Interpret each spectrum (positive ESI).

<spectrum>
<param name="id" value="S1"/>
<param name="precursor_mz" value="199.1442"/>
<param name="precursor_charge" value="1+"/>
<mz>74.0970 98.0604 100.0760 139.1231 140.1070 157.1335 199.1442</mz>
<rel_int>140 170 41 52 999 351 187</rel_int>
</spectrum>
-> Composition C10H19N2O2+; not identified further. Estimated probability 1.00. Elutes at 2.6 min.
Peak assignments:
74.0970 C4H12N+
98.0604 C5H8NO+
100.0760 C5H10NO+ loss of C5H9NO
139.1231 C8H15N2+ loss of C2H4O2
140.1070 C8H14NO+ loss of C2H5NO
157.1335 C8H17N2O+ loss of C2H2O
199.1442 C10H19N2O2+ precursor

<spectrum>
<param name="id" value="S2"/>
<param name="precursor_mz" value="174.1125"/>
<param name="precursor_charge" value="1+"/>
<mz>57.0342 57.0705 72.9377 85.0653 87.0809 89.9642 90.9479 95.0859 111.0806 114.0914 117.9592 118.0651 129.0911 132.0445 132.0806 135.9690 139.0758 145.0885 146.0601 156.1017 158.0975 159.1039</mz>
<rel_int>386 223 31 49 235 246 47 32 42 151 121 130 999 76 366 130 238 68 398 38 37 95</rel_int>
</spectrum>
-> Composition C8H16NO3+; not identified further. Estimated probability 0.99. Elutes at 2.3 min.
Peak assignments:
57.0342 C3H5O+
57.0705 C4H9+
85.0653 C5H9O+ loss of C3H7NO2
87.0809 C5H11O+ loss of C3H5NO2
111.0806 C7H11O+ loss of CH5NO2
114.0914 C6H12NO+ loss of C2H4O2
129.0911 C7H13O2+ loss of CH3NO
139.0758 C8H11O2+ loss of H2O + NH3

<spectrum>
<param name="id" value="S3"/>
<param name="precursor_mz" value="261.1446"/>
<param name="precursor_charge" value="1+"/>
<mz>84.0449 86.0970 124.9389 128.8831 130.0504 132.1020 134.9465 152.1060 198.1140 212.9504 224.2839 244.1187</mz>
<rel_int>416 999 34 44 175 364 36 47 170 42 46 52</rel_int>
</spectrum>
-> [M+H]+ of gamma-Glutamylleucine (C11H20N2O5); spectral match. C(C)(C)CC(NC(=O)CCC(N)C(=O)O)C(=O)O Regioisomers cannot be ruled out by MS2. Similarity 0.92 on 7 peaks. Elutes at 2.3 min.
Peak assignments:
84.0449 C4H6NO+
86.0970 C5H12N+
130.0504 C5H8NO3+
132.1020 C6H14NO2+
244.1187 C11H18NO5+ loss of NH3

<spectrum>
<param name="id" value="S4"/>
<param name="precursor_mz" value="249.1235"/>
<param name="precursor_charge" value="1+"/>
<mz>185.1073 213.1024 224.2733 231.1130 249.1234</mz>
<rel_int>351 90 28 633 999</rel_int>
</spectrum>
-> C13H17N2O3+; most likely C13H16N2O3 as [M+H]+. No structure assigned. Estimated probability 0.90. Elutes at 2.4 min.
Peak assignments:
185.1073 C12H13N2+ loss of CH2O2 + H2O
213.1024 C13H13N2O+ loss of 2 H2O
231.1130 C13H15N2O2+ loss of H2O
249.1234 C13H17N2O3+ precursor

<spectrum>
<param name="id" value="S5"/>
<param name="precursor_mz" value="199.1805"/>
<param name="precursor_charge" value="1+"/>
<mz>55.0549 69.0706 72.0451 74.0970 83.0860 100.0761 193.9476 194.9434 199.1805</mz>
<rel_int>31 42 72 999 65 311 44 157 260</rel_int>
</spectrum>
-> C11H23N2O+; most likely C11H22N2O as [M+H]+. No structure assigned. Class: Organic carbonic acids and derivatives. Estimated probability 0.95. Elutes at 2.3 min.
Candidates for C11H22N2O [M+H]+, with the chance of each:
3-cyclohexyl-1,1-diethylurea, CCN(CC)C(=O)NC1CCCCC1 (0.20)
other (0.80)
Peak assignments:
69.0706 C5H9+
72.0451 C3H6NO+
74.0970 C4H12N+
83.0860 C6H11+
100.0761 C5H10NO+ loss of C6H13N
199.1805 C11H23N2O+ precursor

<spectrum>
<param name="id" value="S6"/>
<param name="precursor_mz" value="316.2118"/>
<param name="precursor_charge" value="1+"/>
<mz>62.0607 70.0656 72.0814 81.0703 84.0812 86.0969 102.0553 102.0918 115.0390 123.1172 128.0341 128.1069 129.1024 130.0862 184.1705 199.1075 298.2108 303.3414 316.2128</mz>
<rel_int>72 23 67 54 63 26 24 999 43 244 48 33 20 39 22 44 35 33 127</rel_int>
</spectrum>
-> C16H30NO5+; most likely C16H29NO5 as [M+H]+. No structure assigned. Estimated probability 0.96. Elutes at 2.3 min.
Candidates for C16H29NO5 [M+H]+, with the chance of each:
COC(=O)CCC(=O)OCCN1C(C)(C)CC(O)CC1(C)C (0.10)
CC1(C)CC(OC(=O)CCCC(=O)O)CC(C)(C)N1CCO (in silico) (0.04)
COC(=O)CCC(=O)OC1CC(C)(C)N(CCO)C(C)(C)C1 (in silico) (0.04)
other (0.82)
Peak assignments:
62.0607 C2H8NO+
72.0814 C4H10N+
81.0703 C6H9+
84.0812 C5H10N+
102.0918 C5H12NO+
115.0390 C5H7O3+
123.1172 C9H15+
128.0341 C5H6NO3+
316.2128 C16H30NO5+ precursor

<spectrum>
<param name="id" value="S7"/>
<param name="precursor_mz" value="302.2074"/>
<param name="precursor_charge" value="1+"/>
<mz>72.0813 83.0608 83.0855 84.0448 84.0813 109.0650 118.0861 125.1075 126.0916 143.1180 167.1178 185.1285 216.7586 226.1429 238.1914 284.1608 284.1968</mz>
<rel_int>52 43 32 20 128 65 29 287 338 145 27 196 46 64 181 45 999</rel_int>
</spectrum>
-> C14H28N3O4+; most likely C14H27N3O4 as [M+H]+. No structure assigned. Estimated probability 0.98. Elutes at 2.6 min.
Peak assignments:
72.0813 C4H10N+
83.0608 C4H7N2+
84.0813 C5H10N+
109.0650 C7H9O+
125.1075 C7H13N2+
126.0916 C7H12NO+
143.1180 C7H15N2O+
185.1285 C9H17N2O2+
238.1914 C13H24N3O+ loss of CH2O2 + H2O
284.1968 C14H26N3O3+ loss of H2O

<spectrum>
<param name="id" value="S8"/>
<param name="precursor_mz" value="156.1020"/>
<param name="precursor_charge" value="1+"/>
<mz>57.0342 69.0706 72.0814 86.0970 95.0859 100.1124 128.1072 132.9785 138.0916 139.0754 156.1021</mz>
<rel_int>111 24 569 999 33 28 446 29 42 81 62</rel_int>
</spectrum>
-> Composition C8H14NO2+; not identified further. Estimated probability 1.00. Elutes at 2.5 min.
Peak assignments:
57.0342 C3H5O+ loss of C5H9NO
72.0814 C4H10N+ loss of C4H4O2
86.0970 C5H12N+ loss of C3H2O2
128.1072 C7H14NO+ loss of CO
138.0916 C8H12NO+ loss of H2O
139.0754 C8H11O2+ loss of NH3
156.1021 C8H14NO2+ precursor

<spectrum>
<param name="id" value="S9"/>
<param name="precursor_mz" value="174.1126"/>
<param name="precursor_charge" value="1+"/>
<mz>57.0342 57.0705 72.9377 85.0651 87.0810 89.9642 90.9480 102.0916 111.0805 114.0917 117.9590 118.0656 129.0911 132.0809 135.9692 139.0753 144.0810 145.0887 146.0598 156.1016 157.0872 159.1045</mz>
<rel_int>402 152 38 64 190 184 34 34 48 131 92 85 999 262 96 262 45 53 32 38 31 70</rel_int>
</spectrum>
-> Composition C8H16NO3+; not identified further. Estimated probability 0.99. Elutes at 2.5 min.
Peak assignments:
57.0342 C3H5O+
57.0705 C4H9+
85.0651 C5H9O+ loss of C3H7NO2
87.0810 C5H11O+ loss of C3H5NO2
111.0805 C7H11O+ loss of CH5NO2
114.0917 C6H12NO+ loss of C2H4O2
129.0911 C7H13O2+ loss of CH3NO
139.0753 C8H11O2+ loss of H2O + NH3

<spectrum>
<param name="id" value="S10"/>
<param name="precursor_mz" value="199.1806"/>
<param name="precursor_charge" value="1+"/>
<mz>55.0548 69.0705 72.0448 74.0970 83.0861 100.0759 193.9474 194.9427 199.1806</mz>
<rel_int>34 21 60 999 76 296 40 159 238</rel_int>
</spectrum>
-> C11H23N2O+; most likely C11H22N2O as [M+H]+. No structure assigned. Estimated probability 0.95. Elutes at 2.2 min.
Candidates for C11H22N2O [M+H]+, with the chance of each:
3-cyclohexyl-1,1-diethylurea, CCN(CC)C(=O)NC1CCCCC1 (0.20)
other (0.80)
Peak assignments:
72.0448 C3H6NO+
74.0970 C4H12N+
83.0861 C6H11+
100.0759 C5H10NO+ loss of C6H13N
199.1806 C11H23N2O+ precursor

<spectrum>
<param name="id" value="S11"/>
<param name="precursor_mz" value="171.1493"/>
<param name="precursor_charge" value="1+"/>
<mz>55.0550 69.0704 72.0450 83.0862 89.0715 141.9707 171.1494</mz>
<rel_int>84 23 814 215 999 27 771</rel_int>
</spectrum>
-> C9H19N2O+; most likely C9H18N2O as [M+H]+. No structure assigned. Estimated probability 0.90. Elutes at 2.5 min.
Candidates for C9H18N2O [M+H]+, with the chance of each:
3-Cyclohexyl-1,1-dimethylurea, CN(C)C(=O)NC1CCCCC1 (0.28)
other (0.72)
Peak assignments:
55.0550 C4H7+
72.0450 C3H6NO+ loss of C6H13N
83.0862 C6H11+ loss of C3H8N2O
89.0715 C3H9N2O+ loss of C6H10
171.1494 C9H19N2O+ precursor

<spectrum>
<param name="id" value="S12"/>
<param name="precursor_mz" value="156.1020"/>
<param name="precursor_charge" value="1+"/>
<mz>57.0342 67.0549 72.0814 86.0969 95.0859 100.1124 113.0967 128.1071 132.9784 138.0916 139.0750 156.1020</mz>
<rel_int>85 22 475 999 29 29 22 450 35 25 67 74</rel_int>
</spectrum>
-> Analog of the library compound (CCCC(NC(=O)CC)C(=O)O); mass difference -18.0106, -H2O. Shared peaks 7, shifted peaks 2. Ion formula C8H14NO2+. The scaffold is a hypothesis. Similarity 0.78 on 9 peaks. Elutes at 2.3 min.
Peak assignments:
57.0342 C3H5O+ loss of C5H9NO
67.0549 C5H7+ loss of C3H7NO2
72.0814 C4H10N+ loss of C4H4O2
86.0969 C5H12N+ loss of C3H2O2
95.0859 C7H11+ loss of CH3NO2
128.1071 C7H14NO+ loss of CO
138.0916 C8H12NO+ loss of H2O
156.1020 C8H14NO2+ precursor

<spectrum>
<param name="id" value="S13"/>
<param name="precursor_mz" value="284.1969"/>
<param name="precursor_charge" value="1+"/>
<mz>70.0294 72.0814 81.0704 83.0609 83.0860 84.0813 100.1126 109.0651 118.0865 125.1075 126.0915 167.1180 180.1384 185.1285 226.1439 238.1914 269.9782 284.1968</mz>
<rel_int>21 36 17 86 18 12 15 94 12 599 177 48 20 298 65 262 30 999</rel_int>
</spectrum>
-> C14H26N3O3+; most likely C14H25N3O3 as [M+H]+. No structure assigned. Estimated probability 0.93. Elutes at 2.5 min.
Peak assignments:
72.0814 C4H10N+
83.0609 C4H7N2+
109.0651 C7H9O+
125.1075 C7H13N2+
126.0915 C7H12NO+
167.1180 C9H15N2O+
185.1285 C9H17N2O2+ loss of C5H9NO
226.1439 C12H20NO3+ loss of C2H6N2
238.1914 C13H24N3O+ loss of CH2O2
284.1968 C14H26N3O3+ precursor

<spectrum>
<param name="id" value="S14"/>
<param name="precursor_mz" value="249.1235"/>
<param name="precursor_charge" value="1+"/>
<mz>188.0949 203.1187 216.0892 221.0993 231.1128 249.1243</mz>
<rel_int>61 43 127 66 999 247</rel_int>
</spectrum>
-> C13H17N2O3+; most likely C13H16N2O3 as [M+H]+. No structure assigned. Estimated probability 0.90. Elutes at 2.1 min.
Peak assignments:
203.1187 C12H15N2O+ loss of CH2O2
216.0892 C12H12N2O2+•
231.1128 C13H15N2O2+ loss of H2O
249.1243 C13H17N2O3+ precursor

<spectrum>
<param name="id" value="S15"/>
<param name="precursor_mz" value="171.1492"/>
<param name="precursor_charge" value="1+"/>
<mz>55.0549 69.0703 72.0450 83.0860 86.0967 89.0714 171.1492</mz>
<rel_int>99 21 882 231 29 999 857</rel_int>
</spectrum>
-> C9H19N2O+; most likely C9H18N2O as [M+H]+. No structure assigned. Estimated probability 0.90. Elutes at 2.4 min.
Candidates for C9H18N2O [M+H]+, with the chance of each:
3-Cyclohexyl-1,1-dimethylurea, CN(C)C(=O)NC1CCCCC1 (0.28)
other (0.72)
Peak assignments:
55.0549 C4H7+
72.0450 C3H6NO+ loss of C6H13N
83.0860 C6H11+ loss of C3H8N2O
89.0714 C3H9N2O+ loss of C6H10
171.1492 C9H19N2O+ precursor

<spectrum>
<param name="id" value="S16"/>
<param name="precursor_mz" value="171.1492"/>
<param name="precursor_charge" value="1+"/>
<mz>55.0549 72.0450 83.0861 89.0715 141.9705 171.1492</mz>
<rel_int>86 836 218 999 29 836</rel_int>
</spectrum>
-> C9H19N2O+; most likely C9H18N2O as [M+H]+. No structure assigned. Estimated probability 0.90. Elutes at 2.5 min.
Candidates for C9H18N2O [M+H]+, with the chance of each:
3-Cyclohexyl-1,1-dimethylurea, CN(C)C(=O)NC1CCCCC1 (0.28)
other (0.72)
Peak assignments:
55.0549 C4H7+
72.0450 C3H6NO+ loss of C6H13N
83.0861 C6H11+ loss of C3H8N2O
89.0715 C3H9N2O+ loss of C6H10
171.1492 C9H19N2O+ precursor

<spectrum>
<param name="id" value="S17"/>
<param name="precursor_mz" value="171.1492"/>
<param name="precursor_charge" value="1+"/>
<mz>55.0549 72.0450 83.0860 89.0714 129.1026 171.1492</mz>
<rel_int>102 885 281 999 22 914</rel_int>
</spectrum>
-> C9H19N2O+; most likely C9H18N2O as [M+H]+. No structure assigned. Estimated probability 0.90. Elutes at 2.2 min.
Candidates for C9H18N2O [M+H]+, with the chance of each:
3-Cyclohexyl-1,1-dimethylurea, CN(C)C(=O)NC1CCCCC1 (0.28)
other (0.72)
Peak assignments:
55.0549 C4H7+
72.0450 C3H6NO+ loss of C6H13N
83.0860 C6H11+ loss of C3H8N2O
89.0714 C3H9N2O+ loss of C6H10
171.1492 C9H19N2O+ precursor

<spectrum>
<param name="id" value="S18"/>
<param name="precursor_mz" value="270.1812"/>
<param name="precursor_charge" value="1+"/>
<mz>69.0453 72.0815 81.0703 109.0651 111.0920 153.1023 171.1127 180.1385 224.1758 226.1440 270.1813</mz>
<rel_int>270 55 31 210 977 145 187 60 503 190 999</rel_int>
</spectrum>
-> Composition C13H24N3O3+; not identified further. Class: Carboxylic acids and derivatives. Estimated probability 0.96. Elutes at 2.1 min.
Peak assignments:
69.0453 C3H5N2+
72.0815 C4H10N+
109.0651 C7H9O+
111.0920 C6H11N2+
153.1023 C8H13N2O+
171.1127 C8H15N2O2+ loss of C5H9NO
180.1385 C11H18NO+ loss of C2H6N2O2
224.1758 C12H22N3O+ loss of CH2O2
226.1440 C12H20NO3+ loss of CH4N2
270.1813 C13H24N3O3+ precursor

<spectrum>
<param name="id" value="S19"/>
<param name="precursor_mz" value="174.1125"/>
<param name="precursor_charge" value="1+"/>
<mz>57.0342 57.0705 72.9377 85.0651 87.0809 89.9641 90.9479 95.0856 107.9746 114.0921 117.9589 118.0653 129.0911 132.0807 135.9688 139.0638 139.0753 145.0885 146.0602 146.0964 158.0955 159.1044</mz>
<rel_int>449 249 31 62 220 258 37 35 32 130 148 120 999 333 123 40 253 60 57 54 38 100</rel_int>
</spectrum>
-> Composition C8H16NO3+; not identified further. Estimated probability 0.99. Elutes at 2.2 min.
Peak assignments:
57.0342 C3H5O+
57.0705 C4H9+
85.0651 C5H9O+ loss of C3H7NO2
87.0809 C5H11O+ loss of C3H5NO2
114.0921 C6H12NO+ loss of C2H4O2
129.0911 C7H13O2+ loss of CH3NO
139.0753 C8H11O2+ loss of H2O + NH3

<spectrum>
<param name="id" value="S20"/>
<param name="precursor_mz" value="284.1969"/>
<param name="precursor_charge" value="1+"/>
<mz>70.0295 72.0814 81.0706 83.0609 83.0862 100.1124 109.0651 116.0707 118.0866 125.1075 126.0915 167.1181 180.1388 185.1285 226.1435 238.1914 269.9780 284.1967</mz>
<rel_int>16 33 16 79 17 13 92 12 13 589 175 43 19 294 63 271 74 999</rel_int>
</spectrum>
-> C14H26N3O3+; most likely C14H25N3O3 as [M+H]+. No structure assigned. Class: Carboxylic acids and derivatives. Estimated probability 0.93. Elutes at 2.4 min.
Peak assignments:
72.0814 C4H10N+
83.0609 C4H7N2+
109.0651 C7H9O+
125.1075 C7H13N2+
126.0915 C7H12NO+
167.1181 C9H15N2O+
185.1285 C9H17N2O2+ loss of C5H9NO
226.1435 C12H20NO3+ loss of C2H6N2
238.1914 C13H24N3O+ loss of CH2O2
284.1967 C14H26N3O3+ precursor

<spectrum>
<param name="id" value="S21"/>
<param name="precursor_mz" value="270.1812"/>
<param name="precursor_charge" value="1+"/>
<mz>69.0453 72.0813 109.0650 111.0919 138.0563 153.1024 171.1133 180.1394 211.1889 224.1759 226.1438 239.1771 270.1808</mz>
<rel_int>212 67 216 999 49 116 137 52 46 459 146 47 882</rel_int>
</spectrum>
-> C13H24N3O3+; most likely C13H23N3O3 as [M+H]+. No structure assigned. Estimated probability 0.85. Elutes at 2.2 min.
Peak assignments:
69.0453 C3H5N2+
72.0813 C4H10N+
109.0650 C7H9O+
111.0919 C6H11N2+
153.1024 C8H13N2O+
171.1133 C8H15N2O2+ loss of C5H9NO
180.1394 C11H18NO+ loss of C2H6N2O2
224.1759 C12H22N3O+ loss of CH2O2
226.1438 C12H20NO3+ loss of CH4N2
270.1808 C13H24N3O3+ precursor

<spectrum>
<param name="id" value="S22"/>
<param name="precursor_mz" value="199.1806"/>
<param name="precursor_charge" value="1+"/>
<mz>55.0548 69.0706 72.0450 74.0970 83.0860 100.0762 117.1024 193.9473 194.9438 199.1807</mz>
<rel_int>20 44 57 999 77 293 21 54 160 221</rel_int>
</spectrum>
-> C11H23N2O+; most likely C11H22N2O as [M+H]+. No structure assigned. Estimated probability 0.95. Elutes at 2.4 min.
Candidates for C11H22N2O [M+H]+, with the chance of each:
3-cyclohexyl-1,1-diethylurea, CCN(CC)C(=O)NC1CCCCC1 (0.20)
other (0.80)
Peak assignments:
69.0706 C5H9+
72.0450 C3H6NO+
74.0970 C4H12N+
83.0860 C6H11+
100.0762 C5H10NO+ loss of C6H13N
199.1807 C11H23N2O+ precursor

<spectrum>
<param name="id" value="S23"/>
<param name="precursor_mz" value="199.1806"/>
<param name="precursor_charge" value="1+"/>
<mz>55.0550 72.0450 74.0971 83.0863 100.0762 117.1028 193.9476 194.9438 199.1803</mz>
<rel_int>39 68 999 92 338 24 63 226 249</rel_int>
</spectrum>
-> C11H23N2O+; most likely C11H22N2O as [M+H]+. No structure assigned. Estimated probability 0.94. Elutes at 2.5 min.
Candidates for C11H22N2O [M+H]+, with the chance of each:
3-cyclohexyl-1,1-diethylurea, CCN(CC)C(=O)NC1CCCCC1 (0.20)
other (0.80)
Peak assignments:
72.0450 C3H6NO+
74.0971 C4H12N+
83.0863 C6H11+
100.0762 C5H10NO+ loss of C6H13N
199.1803 C11H23N2O+ precursor

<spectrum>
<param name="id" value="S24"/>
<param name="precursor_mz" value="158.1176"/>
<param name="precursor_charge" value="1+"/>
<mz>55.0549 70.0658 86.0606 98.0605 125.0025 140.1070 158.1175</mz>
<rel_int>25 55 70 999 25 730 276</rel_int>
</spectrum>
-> C8H16NO2+; most likely C8H15NO2 as [M+H]+. No structure assigned. Estimated probability 0.97. Elutes at 2.3 min.
Candidates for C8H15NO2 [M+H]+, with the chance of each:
1-(4-hydroxybutyl)pyrrolidin-2-one, O=C1CCCN1CCCCO (0.43)
other (0.57)
Peak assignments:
70.0658 C4H8N+ loss of C4H8O2
86.0606 C4H8NO+ loss of C4H8O
98.0605 C5H8NO+ loss of C3H8O
140.1070 C8H14NO+ loss of H2O
158.1175 C8H16NO2+ precursor

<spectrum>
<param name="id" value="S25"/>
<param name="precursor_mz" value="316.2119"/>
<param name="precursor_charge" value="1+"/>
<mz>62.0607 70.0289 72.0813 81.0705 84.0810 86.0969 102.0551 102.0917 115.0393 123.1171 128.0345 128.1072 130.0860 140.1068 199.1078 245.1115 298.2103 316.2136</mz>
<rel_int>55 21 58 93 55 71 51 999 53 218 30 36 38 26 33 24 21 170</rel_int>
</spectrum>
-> C16H30NO5+; most likely C16H29NO5 as [M+H]+. No structure assigned. Estimated probability 0.95. Elutes at 2.5 min.
Candidates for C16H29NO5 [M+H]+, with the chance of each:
COC(=O)CCC(=O)OCCN1C(C)(C)CC(O)CC1(C)C (0.10)
CC1(C)CC(OC(=O)CCCC(=O)O)CC(C)(C)N1CCO (in silico) (0.04)
COC(=O)CCC(=O)OC1CC(C)(C)N(CCO)C(C)(C)C1 (in silico) (0.04)
other (0.82)
Peak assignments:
62.0607 C2H8NO+
72.0813 C4H10N+
81.0705 C6H9+
84.0810 C5H10N+
86.0969 C5H12N+
102.0551 C4H8NO2+
102.0917 C5H12NO+
115.0393 C5H7O3+
123.1171 C9H15+
316.2136 C16H30NO5+ precursor

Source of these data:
Source: Nostoc punctiforme PCC 73102
MS platform: Q Exactive HF
Method: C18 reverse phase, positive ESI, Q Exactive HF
Material: culture supernatant (SPE)
Extract: solid-phase extraction of supernatant
Data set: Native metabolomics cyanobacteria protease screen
